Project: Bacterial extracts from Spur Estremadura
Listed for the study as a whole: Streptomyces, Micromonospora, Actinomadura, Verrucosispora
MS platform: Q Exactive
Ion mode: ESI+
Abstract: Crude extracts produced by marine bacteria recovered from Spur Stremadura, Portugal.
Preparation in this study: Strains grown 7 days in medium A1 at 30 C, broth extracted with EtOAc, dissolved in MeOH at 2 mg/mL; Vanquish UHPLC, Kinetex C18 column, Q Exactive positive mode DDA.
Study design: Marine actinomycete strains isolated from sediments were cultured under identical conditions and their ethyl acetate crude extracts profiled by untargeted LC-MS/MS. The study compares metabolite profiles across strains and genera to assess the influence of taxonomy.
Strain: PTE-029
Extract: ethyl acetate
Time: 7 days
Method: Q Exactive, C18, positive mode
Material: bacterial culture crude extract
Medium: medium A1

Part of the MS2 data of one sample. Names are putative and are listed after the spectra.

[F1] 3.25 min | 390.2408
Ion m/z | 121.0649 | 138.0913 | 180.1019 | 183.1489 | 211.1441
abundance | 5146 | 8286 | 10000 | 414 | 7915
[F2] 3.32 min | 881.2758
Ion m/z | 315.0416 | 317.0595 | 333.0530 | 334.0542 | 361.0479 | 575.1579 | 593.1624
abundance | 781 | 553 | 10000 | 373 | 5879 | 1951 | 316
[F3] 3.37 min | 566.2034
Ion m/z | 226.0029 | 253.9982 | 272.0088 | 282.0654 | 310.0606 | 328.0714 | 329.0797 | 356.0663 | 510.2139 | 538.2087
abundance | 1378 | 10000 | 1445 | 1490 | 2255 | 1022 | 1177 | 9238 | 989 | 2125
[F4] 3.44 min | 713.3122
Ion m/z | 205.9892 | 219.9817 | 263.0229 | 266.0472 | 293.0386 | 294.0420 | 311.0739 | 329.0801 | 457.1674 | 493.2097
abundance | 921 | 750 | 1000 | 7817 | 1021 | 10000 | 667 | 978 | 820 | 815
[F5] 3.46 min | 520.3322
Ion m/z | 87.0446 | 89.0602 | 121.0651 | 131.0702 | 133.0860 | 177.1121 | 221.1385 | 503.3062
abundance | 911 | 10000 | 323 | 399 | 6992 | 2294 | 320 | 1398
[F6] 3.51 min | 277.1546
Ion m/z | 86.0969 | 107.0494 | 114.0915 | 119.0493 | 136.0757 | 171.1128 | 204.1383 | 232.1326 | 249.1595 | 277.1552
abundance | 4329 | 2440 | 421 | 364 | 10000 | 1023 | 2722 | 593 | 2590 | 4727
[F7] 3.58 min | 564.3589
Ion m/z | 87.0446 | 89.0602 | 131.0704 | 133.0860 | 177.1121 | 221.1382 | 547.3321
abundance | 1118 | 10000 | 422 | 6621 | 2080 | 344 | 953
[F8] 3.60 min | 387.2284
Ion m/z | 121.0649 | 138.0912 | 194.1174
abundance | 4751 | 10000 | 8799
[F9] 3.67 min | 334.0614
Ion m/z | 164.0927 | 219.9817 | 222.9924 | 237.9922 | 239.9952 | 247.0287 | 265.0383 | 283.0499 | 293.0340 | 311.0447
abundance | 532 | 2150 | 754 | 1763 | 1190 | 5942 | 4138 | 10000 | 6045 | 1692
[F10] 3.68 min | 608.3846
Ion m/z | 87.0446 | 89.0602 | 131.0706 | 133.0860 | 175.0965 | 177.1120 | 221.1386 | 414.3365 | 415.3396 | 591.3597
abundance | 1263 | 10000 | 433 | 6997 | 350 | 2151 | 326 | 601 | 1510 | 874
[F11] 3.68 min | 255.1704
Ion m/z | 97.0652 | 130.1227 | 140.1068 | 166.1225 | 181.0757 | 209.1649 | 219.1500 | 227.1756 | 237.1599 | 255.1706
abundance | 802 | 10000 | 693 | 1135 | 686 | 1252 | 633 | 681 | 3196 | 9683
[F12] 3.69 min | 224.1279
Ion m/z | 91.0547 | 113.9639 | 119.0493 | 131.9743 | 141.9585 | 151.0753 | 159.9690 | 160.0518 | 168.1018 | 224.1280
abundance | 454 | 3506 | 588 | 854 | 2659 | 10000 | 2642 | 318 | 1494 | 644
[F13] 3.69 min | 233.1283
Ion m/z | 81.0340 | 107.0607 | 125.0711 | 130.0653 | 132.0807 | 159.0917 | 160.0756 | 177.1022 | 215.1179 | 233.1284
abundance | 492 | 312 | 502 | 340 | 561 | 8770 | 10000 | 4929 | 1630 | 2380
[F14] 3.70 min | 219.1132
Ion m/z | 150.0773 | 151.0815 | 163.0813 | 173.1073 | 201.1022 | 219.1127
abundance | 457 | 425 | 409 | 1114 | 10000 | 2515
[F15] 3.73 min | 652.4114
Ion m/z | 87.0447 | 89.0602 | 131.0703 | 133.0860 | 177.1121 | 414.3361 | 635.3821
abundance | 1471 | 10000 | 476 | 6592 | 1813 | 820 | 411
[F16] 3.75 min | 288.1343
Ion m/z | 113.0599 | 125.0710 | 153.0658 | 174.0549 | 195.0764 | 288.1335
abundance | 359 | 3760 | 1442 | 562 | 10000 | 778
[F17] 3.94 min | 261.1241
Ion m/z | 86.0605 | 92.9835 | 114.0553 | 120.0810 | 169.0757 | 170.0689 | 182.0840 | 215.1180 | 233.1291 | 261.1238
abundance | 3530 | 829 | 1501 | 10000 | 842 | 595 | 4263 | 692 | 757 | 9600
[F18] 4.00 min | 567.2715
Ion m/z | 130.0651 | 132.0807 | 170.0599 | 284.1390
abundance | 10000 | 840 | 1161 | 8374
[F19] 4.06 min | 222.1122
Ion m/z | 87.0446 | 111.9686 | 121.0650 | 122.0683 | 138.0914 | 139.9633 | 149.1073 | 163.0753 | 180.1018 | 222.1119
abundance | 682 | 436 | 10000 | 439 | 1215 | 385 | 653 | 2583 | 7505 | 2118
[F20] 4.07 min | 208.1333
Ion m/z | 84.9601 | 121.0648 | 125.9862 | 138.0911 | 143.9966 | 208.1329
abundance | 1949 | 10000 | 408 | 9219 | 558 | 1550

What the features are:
F1 (390.2408): No annotation.
F2 (881.2758): Not annotated.
F3 (566.2034): Unknown.
F4 (713.3122): Not annotated.
F5 (520.3322): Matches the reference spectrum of undecaethylene glycol. Formula C22H46O12, ion [M+NH4]+, structure OCCOCCOCCOCCOCCOCCOCCOCCOCCOCCOCCO.
Annotated peaks: 87.0446 C4H7O2+; 89.0602 C4H9O2+; 131.0702 C6H11O3+; 133.0860 C6H13O3+; 177.1121 C8H17O4+; 221.1385 C10H21O5+; 503.3062 C22H47O12+ (NH3 lost)
F6 (277.1546): Putatively Cyclo(Tyr-Leu) (C15H20N2O3, [M+H]+): N1C(=O)C(CC(C)C)NC(=O)C1Cc1ccc(O)cc1 Isomers are not excluded.
Annotated peaks: 86.0969 C5H12N+; 107.0494 C7H7O+; 114.0915 C6H12NO+; 119.0493 C8H7O+; 136.0757 C8H10NO+; 171.1128 C8H15N2O2+; 204.1383 C13H18NO+ (C2H3NO2 lost); 232.1326 C14H18NO2+ (CH3NO lost); 249.1595 C14H21N2O2+ (CO lost); 277.1552 C15H21N2O3+ precursor
F7 (564.3589): dodecaethylene glycol, C24H50O13, [M+NH4]+, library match (level 2). SMILES OCCOCCOCCOCCOCCOCCOCCOCCOCCOCCOCCOCCO.
Annotated peaks: 87.0446 C4H7O2+; 89.0602 C4H9O2+; 131.0704 C6H11O3+; 133.0860 C6H13O3+; 177.1121 C8H17O4+; 221.1382 C10H21O5+; 547.3321 C24H51O13+ (NH3 lost)
F8 (387.2284): Ion formula C22H31N2O4+; adduct and structure open.
Annotated peaks: 121.0649 C8H9O+; 138.0912 C8H12NO+; 194.1174 C11H16NO2+
F9 (334.0614): Not annotated.
F10 (608.3846): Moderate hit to HO-PEG13-OH, OCCOCCOCCOCCOCCOCCOCCOCCOCCOCCOCCOCCOCCO; C26H54O14 as [M+NH4]+. The formula is firmer than the structure.
Annotated peaks: 87.0446 C4H7O2+; 89.0602 C4H9O2+; 133.0860 C6H13O3+; 177.1120 C8H17O4+; 221.1386 C10H21O5+
F11 (255.1704): Ion formula probably C13H23N2O3+.
Annotated peaks: 97.0652 C6H9O+; 130.1227 C7H16NO+; 140.1068 C8H14NO+; 166.1225 C10H16NO+ (C3H7NO2 lost); 209.1649 C12H21N2O+ (CH2O2 lost); 219.1500 C13H19N2O+ (2 H2O lost); 227.1756 C12H23N2O2+ (CO lost); 237.1599 C13H21N2O2+ (H2O lost); 255.1706 C13H23N2O3+ precursor
F12 (224.1279): Ion formula C12H18NO3+; adduct and structure open.
Annotated peaks: 91.0547 C7H7+; 119.0493 C8H7O+; 151.0753 C9H11O2+ (C3H7NO lost); 168.1018 C9H14NO2+ (C3H4O lost); 224.1280 C12H18NO3+ precursor
F13 (233.1283): Ion formula C13H17N2O2+; adduct and structure open.
Annotated peaks: 81.0340 C5H5O+; 125.0711 C6H9N2O+; 132.0807 C9H10N+; 159.0917 C10H11N2+ (C3H6O2 lost); 160.0756 C10H10NO+ (C3H7NO lost); 177.1022 C10H13N2O+ (C3H4O lost); 215.1179 C13H15N2O+ (H2O lost); 233.1284 C13H17N2O2+ precursor
F14 (219.1132): C12H15N2O2+; most likely C12H14N2O2 as [M+H]+. No structure assigned.
Annotated peaks: 173.1073 C11H13N2+ (CH2O2 lost); 201.1022 C12H13N2O+ (H2O lost); 219.1127 C12H15N2O2+ precursor
F15 (652.4114): Tentative: HO-PEG14-OH (C28H58O15, [M+NH4]+), OCCOCCOCCOCCOCCOCCOCCOCCOCCOCCOCCOCCOCCOCCO, or a close isomer.
Annotated peaks: 87.0447 C4H7O2+; 89.0602 C4H9O2+; 131.0703 C6H11O3+; 133.0860 C6H13O3+; 177.1121 C8H17O4+
F16 (288.1343): Ion formula C15H18N3O3+; adduct and structure open.
Annotated peaks: 125.0710 C6H9N2O+; 153.0658 C7H9N2O2+; 174.0549 C10H8NO2+; 195.0764 C9H11N2O3+ (C6H7N lost); 288.1335 C15H18N3O3+ precursor
F17 (261.1241): C14H17N2O3+; most likely C14H16N2O3 as [M+H]+. No structure assigned. Class: Carboxylic acids and derivatives.
Ranked candidates for C14H16N2O3 [M+H]+: cyclo(Phe-4-Hyp), O=C1C(Cc2ccccc2)N=C(O)C2CC(O)CN12: 38%; cyclo(-L-Phe-D-6-Hyp), O=C1C(Cc2ccccc2)N=C(O)C2(O)CCCN12: 27%; 3S-hydroxylcyclo(S-Pro-S-Phe), O=C1NC(Cc2ccccc2)C(=O)N2C(O)CCC12: 6%; not listed: 29%
Annotated peaks: 86.0605 C4H8NO+; 114.0553 C5H8NO2+; 120.0810 C8H10N+; 169.0757 C11H9N2+ (C3H8O3 lost); 182.0840 C12H10N2+•; 215.1180 C13H15N2O+ (CH2O2 lost); 233.1291 C13H17N2O2+ (CO lost); 261.1238 C14H17N2O3+ precursor
F18 (567.2715): Ion formula C32H35N6O4+; adduct and structure open.
Annotated peaks: 130.0651 C9H8N+; 132.0807 C9H10N+; 170.0599 C11H8NO+; 284.1390 C16H18N3O2+
F19 (222.1122): Ion formula C12H16NO3+; adduct and structure open.
Annotated peaks: 87.0446 C4H7O2+; 121.0650 C8H9O+; 138.0914 C8H12NO+ (C4H4O2 lost); 163.0753 C10H11O2+ (C2H5NO lost); 180.1018 C10H14NO2+ (C2H2O lost); 222.1119 C12H16NO3+ precursor
F20 (208.1333): Ion formula C12H18NO2+; adduct and structure open.
Annotated peaks: 121.0648 C8H9O+ (C4H9NO lost); 138.0911 C8H12NO+ (C4H6O lost); 208.1329 C12H18NO2+ precursor
